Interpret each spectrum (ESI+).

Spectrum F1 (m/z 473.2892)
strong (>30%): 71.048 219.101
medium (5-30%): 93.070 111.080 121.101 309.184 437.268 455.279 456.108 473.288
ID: Composition C28H41O6+; not identified further. RT = 312 s.
Structure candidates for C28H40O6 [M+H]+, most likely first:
Cochlioquinone b, CCC(C)C(=O)C(C)C1=CC(=O)C2=C(OC3(C)CCC4OC(C(C)(C)O)CCC4(C)C3C2)C1=O, p=0.18
none of these, p=0.82
Assigned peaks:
71.048 = C4H7O+
93.070 = C7H9+
111.080 = C7H11O+
121.101 = C9H13+
219.101 = C13H15O3+
309.184 = C21H25O2+
437.268 = C28H37O4+ loss of 2 H2O
455.279 = C28H39O5+ loss of H2O
473.288 = C28H41O6+ (precursor)

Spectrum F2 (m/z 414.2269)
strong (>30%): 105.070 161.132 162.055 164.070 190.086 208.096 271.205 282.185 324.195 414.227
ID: Composition C24H32NO5+; not identified further. RT = 311 s.
Assigned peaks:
105.070 = C8H9+
161.132 = C12H17+
162.055 = C9H8NO2+
164.070 = C9H10NO2+
190.086 = C11H12NO2+
208.096 = C11H14NO3+
271.205 = C19H27O+
282.185 = C19H24NO+
324.195 = C21H26NO2+ loss of C3H6O3
414.227 = C24H32NO5+ (precursor)

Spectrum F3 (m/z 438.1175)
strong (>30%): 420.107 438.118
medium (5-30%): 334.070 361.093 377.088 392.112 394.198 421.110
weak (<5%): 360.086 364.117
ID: Composition C23H20NO8+; not identified further. RT = 315 s.
Assigned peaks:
334.070 = C19H12NO5+
360.086 = C21H14NO5+ loss of C2H6O3
392.112 = C22H18NO6+ loss of CH2O2
420.107 = C23H18NO7+ loss of H2O
438.118 = C23H20NO8+ (precursor)

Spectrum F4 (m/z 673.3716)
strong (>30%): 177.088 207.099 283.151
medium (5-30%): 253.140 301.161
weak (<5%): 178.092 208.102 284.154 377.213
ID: Not annotated. RT = 321 s

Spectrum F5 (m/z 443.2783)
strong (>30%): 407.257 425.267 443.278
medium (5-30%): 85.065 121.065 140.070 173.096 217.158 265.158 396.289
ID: Composition C27H39O5+; not identified further. RT = 305 s.
Assigned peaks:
85.065 = C5H9O+
121.065 = C8H9O+
173.096 = C12H13O+
217.158 = C15H21O+
265.158 = C19H21O+
407.257 = C27H35O3+ loss of 2 H2O
425.267 = C27H37O4+ loss of H2O
443.278 = C27H39O5+ (precursor)

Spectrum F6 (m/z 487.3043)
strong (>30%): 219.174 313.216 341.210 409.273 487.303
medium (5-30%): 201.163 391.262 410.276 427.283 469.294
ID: Composition C29H43O6+; not identified further. RT = 308 s.
Assigned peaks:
201.163 = C15H21+
219.174 = C15H23O+
313.216 = C21H29O2+
341.210 = C22H29O3+
391.262 = C27H35O2+ loss of C2H8O4
409.273 = C27H37O3+ loss of C2H6O3
427.283 = C27H39O4+ loss of C2H4O2
469.294 = C29H41O5+ loss of H2O
487.303 = C29H43O6+ (precursor)

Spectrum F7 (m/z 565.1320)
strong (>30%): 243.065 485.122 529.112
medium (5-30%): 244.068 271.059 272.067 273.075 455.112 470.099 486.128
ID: C29H25O12+; most likely C29H24O12 as [M+H]+. No structure assigned. RT = 307 s.
Structure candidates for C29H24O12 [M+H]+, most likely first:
COc1cc(O)c(C(=O)O)c(-c2c(C)cc(O)c(O)c2-c2c(O)c(O)cc(C)c2-c2cc(O)cc(O)c2C(=O)O)c1 (in silico), p=0.13
none of these, p=0.87
Assigned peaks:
243.065 = C14H11O4+
271.059 = C15H11O5+
273.075 = C15H13O5+
455.112 = C27H19O7+
485.122 = C28H21O8+ loss of CH4O4
529.112 = C29H21O10+ loss of 2 H2O

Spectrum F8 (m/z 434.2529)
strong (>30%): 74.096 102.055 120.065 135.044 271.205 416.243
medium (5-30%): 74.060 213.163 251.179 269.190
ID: C24H36NO6+; most likely C24H35NO6 as [M+H]+. No structure assigned. RT = 317 s.
Assigned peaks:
74.060 = C3H8NO+
74.096 = C4H12N+
102.055 = C4H8NO2+
120.065 = C4H10NO3+
135.044 = C8H7O2+
213.163 = C16H21+
251.179 = C19H23+
269.190 = C19H25O+
271.205 = C19H27O+
416.243 = C24H34NO5+ loss of H2O

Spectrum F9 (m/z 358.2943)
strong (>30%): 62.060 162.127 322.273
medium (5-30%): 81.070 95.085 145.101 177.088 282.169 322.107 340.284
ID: Composition C20H40NO4+; not identified further. RT = 302 s.
Assigned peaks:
62.060 = C2H8NO+
81.070 = C6H9+
95.085 = C7H11+
145.101 = C11H13+
162.127 = C11H16N+
322.273 = C20H36NO2+ loss of 2 H2O
340.284 = C20H38NO3+ loss of H2O

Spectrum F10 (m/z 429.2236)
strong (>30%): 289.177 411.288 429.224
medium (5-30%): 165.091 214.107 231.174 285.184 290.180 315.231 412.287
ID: C23H34NaO6+; most likely C23H34O6 as [M+Na]+. No structure assigned. RT = 307 s.
Assigned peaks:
165.091 = C10H13O2+
231.174 = C16H23O+
285.184 = C19H25O2+
289.177 = C16H26NaO3+
315.231 = C21H31O2+
429.224 = C23H34NaO6+ (precursor)

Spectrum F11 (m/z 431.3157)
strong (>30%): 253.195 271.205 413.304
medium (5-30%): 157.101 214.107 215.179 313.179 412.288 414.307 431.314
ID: C27H43O4+; most likely C27H42O4 as [M+H]+. No structure assigned. Class: Steroids and steroid derivatives. RT = 312 s.
Assigned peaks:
157.101 = C12H13+
215.179 = C16H23+
253.195 = C19H25+
271.205 = C19H27O+
413.304 = C27H41O3+ loss of H2O
431.314 = C27H43O4+ (precursor)

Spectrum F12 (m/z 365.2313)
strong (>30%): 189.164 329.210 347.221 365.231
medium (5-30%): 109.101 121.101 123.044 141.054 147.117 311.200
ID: C21H33O5+; most likely C21H32O5 as [M+H]+. No structure assigned. RT = 320 s.
Assigned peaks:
109.101 = C8H13+
121.101 = C9H13+
123.044 = C7H7O2+
141.054 = C7H9O3+
147.117 = C11H15+
189.164 = C14H21+
311.200 = C21H27O2+ loss of 3 H2O
329.210 = C21H29O3+ loss of 2 H2O
347.221 = C21H31O4+ loss of H2O
365.231 = C21H33O5+ (precursor)

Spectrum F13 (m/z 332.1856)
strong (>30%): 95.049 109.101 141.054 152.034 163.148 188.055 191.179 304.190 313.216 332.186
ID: Composition C19H26NO4+; not identified further. RT = 321 s.
Assigned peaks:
95.049 = C6H7O+
109.101 = C8H13+
141.054 = C7H9O3+
152.034 = C7H6NO3+
163.148 = C12H19+
191.179 = C14H23+
304.190 = C18H26NO3+ loss of CO
332.186 = C19H26NO4+ (precursor)

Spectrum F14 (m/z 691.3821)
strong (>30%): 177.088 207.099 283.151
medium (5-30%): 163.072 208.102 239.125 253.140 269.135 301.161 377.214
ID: No confident match or formula. RT = 319 s

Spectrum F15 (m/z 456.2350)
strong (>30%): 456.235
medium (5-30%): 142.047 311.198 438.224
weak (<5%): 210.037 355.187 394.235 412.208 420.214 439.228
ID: C24H35NNaO6+; most likely C24H35NO6 as [M+Na]+. No structure assigned. RT = 323 s.
Assigned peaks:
142.047 = C4H9NNaO3+
210.037 = C7H9NNaO5+
311.198 = C19H28NaO2+
355.187 = C20H28NaO4+
394.235 = C23H33NNaO3+ loss of CH2O3
412.208 = C22H31NNaO5+ loss of C2H4O
438.224 = C24H33NNaO5+ loss of H2O
456.235 = C24H35NNaO6+ (precursor)

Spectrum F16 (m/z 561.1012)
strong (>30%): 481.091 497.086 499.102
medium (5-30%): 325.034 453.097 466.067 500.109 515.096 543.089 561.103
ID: C29H21O12+; most likely C29H20O12 as [M+H]+. No structure assigned. RT = 306 s.
Structure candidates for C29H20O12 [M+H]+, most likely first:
Verrulactone E, COc1cc(O)c2c(c1)C1=CC(=O)C3(O)c4c(OC)cc(O)c5c(=O)oc6cc(O)c(O)c(c6c45)C3C1(C)OC2=O, p=0.08
Alternarlactone B, COc1cc(O)c2c(c1)C1=CC(=O)C3(O)Oc4c(O)cc5oc(=O)c6c(O)cc(OC)cc6c5c4C3C1(C)OC2=O, p=0.03
none of these, p=0.89
Assigned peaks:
325.034 = C17H9O7+
453.097 = C27H17O7+
466.067 = C27H14O8+•
481.091 = C28H17O8+ loss of CH4O4
497.086 = C28H17O9+ loss of CH2O2 + H2O
499.102 = C28H19O9+ loss of CH2O3
500.109 = C28H20O9+•
515.096 = C28H19O10+ loss of CH2O2
561.103 = C29H21O12+ (precursor)

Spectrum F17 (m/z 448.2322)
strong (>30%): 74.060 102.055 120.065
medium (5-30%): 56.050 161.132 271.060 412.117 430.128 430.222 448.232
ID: C24H34NO7+; most likely C24H33NO7 as [M+H]+. No structure assigned. RT = 316 s.
Assigned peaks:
56.050 = C3H6N+
74.060 = C3H8NO+
102.055 = C4H8NO2+
120.065 = C4H10NO3+
161.132 = C12H17+
430.222 = C24H32NO6+ loss of H2O
448.232 = C24H34NO7+ (precursor)

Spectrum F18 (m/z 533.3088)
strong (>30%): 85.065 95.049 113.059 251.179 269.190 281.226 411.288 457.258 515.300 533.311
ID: Composition C30H45O8+; not identified further. RT = 314 s.
Assigned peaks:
85.065 = C5H9O+
95.049 = C6H7O+
113.059 = C6H9O2+
251.179 = C19H23+
269.190 = C19H25O+
281.226 = C21H29+
411.288 = C27H39O3+
457.258 = C27H37O6+ loss of C3H8O2
515.300 = C30H43O7+ loss of H2O
533.311 = C30H45O8+ (precursor)

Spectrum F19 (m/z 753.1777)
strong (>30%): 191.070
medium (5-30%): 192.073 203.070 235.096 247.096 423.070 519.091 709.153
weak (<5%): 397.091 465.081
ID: Unassigned. RT = 302 s

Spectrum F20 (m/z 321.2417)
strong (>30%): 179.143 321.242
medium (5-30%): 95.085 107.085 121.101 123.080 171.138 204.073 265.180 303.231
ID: Composition C20H33O3+; not identified further. RT = 310 s.
Assigned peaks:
95.085 = C7H11+
107.085 = C8H11+
121.101 = C9H13+
123.080 = C8H11O+
171.138 = C10H19O2+
179.143 = C12H19O+
265.180 = C16H25O3+ loss of C4H8
303.231 = C20H31O2+ loss of H2O
321.242 = C20H33O3+ (precursor)

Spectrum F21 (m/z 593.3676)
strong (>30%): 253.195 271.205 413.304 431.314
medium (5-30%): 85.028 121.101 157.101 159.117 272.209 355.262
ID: C33H53O9+; most likely C33H52O9 as [M+H]+. No structure assigned. Class: Steroids and steroid derivatives. RT = 311 s.
Assigned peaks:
85.028 = C4H5O2+
121.101 = C9H13+
157.101 = C12H13+
159.117 = C12H15+
253.195 = C19H25+
271.205 = C19H27O+
355.262 = C24H35O2+
413.304 = C27H41O3+
431.314 = C27H43O4+

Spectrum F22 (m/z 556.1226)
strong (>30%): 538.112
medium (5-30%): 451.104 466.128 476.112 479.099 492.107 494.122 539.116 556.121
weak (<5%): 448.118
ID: Composition C30H22NO10+; not identified further. RT = 305 s.
Assigned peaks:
448.118 = C28H18NO5+
466.128 = C28H20NO6+ loss of C2H2O4
476.112 = C29H18NO6+ loss of CH4O4
492.107 = C29H18NO7+ loss of CH2O2 + H2O
494.122 = C29H20NO7+ loss of CH2O3
538.112 = C30H20NO9+ loss of H2O
556.121 = C30H22NO10+ (precursor)

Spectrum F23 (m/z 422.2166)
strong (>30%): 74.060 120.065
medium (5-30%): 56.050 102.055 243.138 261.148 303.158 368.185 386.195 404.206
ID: C22H32NO7+; most likely C22H31NO7 as [M+H]+. No structure assigned. RT = 301 s.
Assigned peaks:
56.050 = C3H6N+
74.060 = C3H8NO+
102.055 = C4H8NO2+
120.065 = C4H10NO3+
243.138 = C16H19O2+
261.148 = C16H21O3+
303.158 = C18H23O4+
368.185 = C22H26NO4+ loss of 3 H2O
386.195 = C22H28NO5+ loss of 2 H2O
404.206 = C22H30NO6+ loss of H2O

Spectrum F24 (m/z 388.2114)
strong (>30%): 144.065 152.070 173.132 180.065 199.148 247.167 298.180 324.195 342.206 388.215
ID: Unassigned. RT = 320 s

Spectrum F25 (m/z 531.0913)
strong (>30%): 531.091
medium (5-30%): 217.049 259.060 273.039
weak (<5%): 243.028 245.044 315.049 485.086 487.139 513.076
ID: C28H19O11+; most likely C28H18O11 as [M+H]+. No structure assigned. RT = 314 s.
Structure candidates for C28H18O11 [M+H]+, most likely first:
dialtenuisol, COc1cc(O)c2c(=O)oc3c(-c4c(O)cc5c(c4O)c(=O)oc4cc(O)cc(C)c45)c(O)c(O)cc3c2c1, p=0.15
none of these, p=0.85
Assigned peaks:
217.049 = C12H9O4+
243.028 = C13H7O5+
245.044 = C13H9O5+
259.060 = C14H11O5+
273.039 = C14H9O6+
315.049 = C16H11O7+
485.086 = C27H17O9+ loss of CH2O2
531.091 = C28H19O11+ (precursor)

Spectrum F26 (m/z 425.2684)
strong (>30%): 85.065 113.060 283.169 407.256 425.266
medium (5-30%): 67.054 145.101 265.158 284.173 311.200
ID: Composition C27H37O4+; not identified further. RT = 309 s.
Assigned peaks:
67.054 = C5H7+
85.065 = C5H9O+
113.060 = C6H9O2+
145.101 = C11H13+
265.158 = C19H21O+
283.169 = C19H23O2+
311.200 = C21H27O2+
407.256 = C27H35O3+ loss of H2O
425.266 = C27H37O4+ (precursor)

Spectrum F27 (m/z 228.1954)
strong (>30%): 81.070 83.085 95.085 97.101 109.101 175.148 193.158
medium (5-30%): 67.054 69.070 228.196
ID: Composition C13H26NO2+; not identified further. Class: Fatty Acyls. RT = 303 s.
Assigned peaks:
67.054 = C5H7+
69.070 = C5H9+
81.070 = C6H9+
83.085 = C6H11+
95.085 = C7H11+
97.101 = C7H13+
109.101 = C8H13+
175.148 = C13H19+ loss of 2 H2O + NH3
193.158 = C13H21O+ loss of H2O + NH3
228.196 = C13H26NO2+ (precursor)

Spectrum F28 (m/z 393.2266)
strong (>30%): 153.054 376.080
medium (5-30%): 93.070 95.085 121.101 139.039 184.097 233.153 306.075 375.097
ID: C22H33O6+; most likely C22H32O6 as [M+H]+. No structure assigned. RT = 322 s.
Assigned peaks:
93.070 = C7H9+
95.085 = C7H11+
121.101 = C9H13+
139.039 = C7H7O3+
153.054 = C8H9O3+
233.153 = C15H21O2+

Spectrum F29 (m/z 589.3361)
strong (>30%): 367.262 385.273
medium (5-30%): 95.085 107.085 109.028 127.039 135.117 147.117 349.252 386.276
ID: C33H49O9+; most likely C33H48O9 as [M+H]+. No structure assigned. RT = 316 s.
Assigned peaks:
95.085 = C7H11+
107.085 = C8H11+
109.028 = C6H5O2+
127.039 = C6H7O3+
135.117 = C10H15+
147.117 = C11H15+
349.252 = C25H33O+
367.262 = C25H35O2+
385.273 = C25H37O3+

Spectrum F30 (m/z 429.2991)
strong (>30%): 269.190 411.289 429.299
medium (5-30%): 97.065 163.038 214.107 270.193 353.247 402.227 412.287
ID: Composition C27H41O4+; not identified further. RT = 317 s.
Assigned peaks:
97.065 = C6H9O+
163.038 = C9H7O3+
269.190 = C19H25O+
353.247 = C24H33O2+ loss of C3H8O2
411.289 = C27H39O3+ loss of H2O
429.299 = C27H41O4+ (precursor)

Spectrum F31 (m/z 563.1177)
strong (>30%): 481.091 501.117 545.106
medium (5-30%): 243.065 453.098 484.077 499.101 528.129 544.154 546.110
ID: C29H23O12+; most likely C29H22O12 as [M+H]+. No structure assigned. RT = 317 s.
Assigned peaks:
243.065 = C14H11O4+
453.098 = C27H17O7+
481.091 = C28H17O8+ loss of CH6O4
484.077 = C27H16O9+•
499.101 = C28H19O9+ loss of CH2O2 + H2O
501.117 = C28H21O9+ loss of CH2O3
545.106 = C29H21O11+ loss of H2O

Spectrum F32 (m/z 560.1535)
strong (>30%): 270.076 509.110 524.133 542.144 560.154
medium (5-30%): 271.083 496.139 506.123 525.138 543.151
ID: Composition C30H26NO10+; not identified further. RT = 324 s.
Assigned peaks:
270.076 = C15H12NO4+
271.083 = C15H13NO4+•
496.139 = C29H22NO7+ loss of CH2O2 + H2O
506.123 = C30H20NO7+ loss of 3 H2O
509.110 = C29H19NO8+•
524.133 = C30H22NO8+ loss of 2 H2O
542.144 = C30H24NO9+ loss of H2O
543.151 = C30H25NO9+•
560.154 = C30H26NO10+ (precursor)

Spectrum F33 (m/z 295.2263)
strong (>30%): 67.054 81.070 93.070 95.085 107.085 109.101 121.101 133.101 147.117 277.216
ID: Composition C18H31O3+; not identified further. RT = 323 s.
Assigned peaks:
67.054 = C5H7+
81.070 = C6H9+
93.070 = C7H9+
95.085 = C7H11+
107.085 = C8H11+
109.101 = C8H13+
121.101 = C9H13+
133.101 = C10H13+
147.117 = C11H15+
277.216 = C18H29O2+ loss of H2O

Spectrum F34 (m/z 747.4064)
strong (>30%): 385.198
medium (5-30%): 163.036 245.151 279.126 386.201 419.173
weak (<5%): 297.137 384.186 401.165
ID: Composition C42H60NaO10+; not identified further. RT = 324 s.
Assigned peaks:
163.036 = C7H8NaO3+
245.151 = C14H22NaO2+
385.198 = C21H30NaO5+

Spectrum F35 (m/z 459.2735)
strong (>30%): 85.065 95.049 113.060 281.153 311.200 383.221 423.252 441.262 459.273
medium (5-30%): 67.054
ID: Composition C27H39O6+; not identified further. RT = 316 s.
Assigned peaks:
67.054 = C5H7+
85.065 = C5H9O+
95.049 = C6H7O+
113.060 = C6H9O2+
281.153 = C19H21O2+
311.200 = C21H27O2+
383.221 = C24H31O4+ loss of C3H8O2
423.252 = C27H35O4+ loss of 2 H2O
441.262 = C27H37O5+ loss of H2O
459.273 = C27H39O6+ (precursor)

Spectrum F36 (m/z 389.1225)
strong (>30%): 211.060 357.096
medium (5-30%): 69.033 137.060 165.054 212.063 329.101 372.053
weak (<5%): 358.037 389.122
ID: Level 2: 3-O-methylfunicone | C20H20O8 | [M+H]+ | CC=Cc1occ(C(=O)c2c(OC)cc(OC)cc2C(=O)OC)c(=O)c1OC. RT = 312 s.
Assigned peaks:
69.033 = C4H5O+
137.060 = C8H9O2+
165.054 = C9H9O3+ (piece *c1coc(C=CC)c(OC)c1=O)
211.060 = C10H11O5+
329.101 = C18H17O6+ (piece *c1cc(OC)cc(OC)c1C(=O)c1coc(C=CC)c(OC)c1=O)
357.096 = C19H17O7+ loss of CH4O
389.122 = C20H21O8+ (precursor)

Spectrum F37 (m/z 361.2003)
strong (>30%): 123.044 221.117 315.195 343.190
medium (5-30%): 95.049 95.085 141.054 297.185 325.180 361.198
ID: Composition C21H29O5+; not identified further. RT = 315 s.
Assigned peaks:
95.049 = C6H7O+
95.085 = C7H11+
123.044 = C7H7O2+
141.054 = C7H9O3+
221.117 = C13H17O3+
297.185 = C20H25O2+ loss of CH2O2 + H2O
315.195 = C20H27O3+ loss of CH2O2
325.180 = C21H25O3+ loss of 2 H2O
343.190 = C21H27O4+ loss of H2O
361.198 = C21H29O5+ (precursor)

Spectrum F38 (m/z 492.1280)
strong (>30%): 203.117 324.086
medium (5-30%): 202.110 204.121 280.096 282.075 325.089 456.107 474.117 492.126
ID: Not annotated. RT = 324 s

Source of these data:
Organism: Alternaria
Acquired on: Q Exactive
This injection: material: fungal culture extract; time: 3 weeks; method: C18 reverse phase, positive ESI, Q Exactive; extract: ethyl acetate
Data set: Chemical and Genetic Fungal Diversity
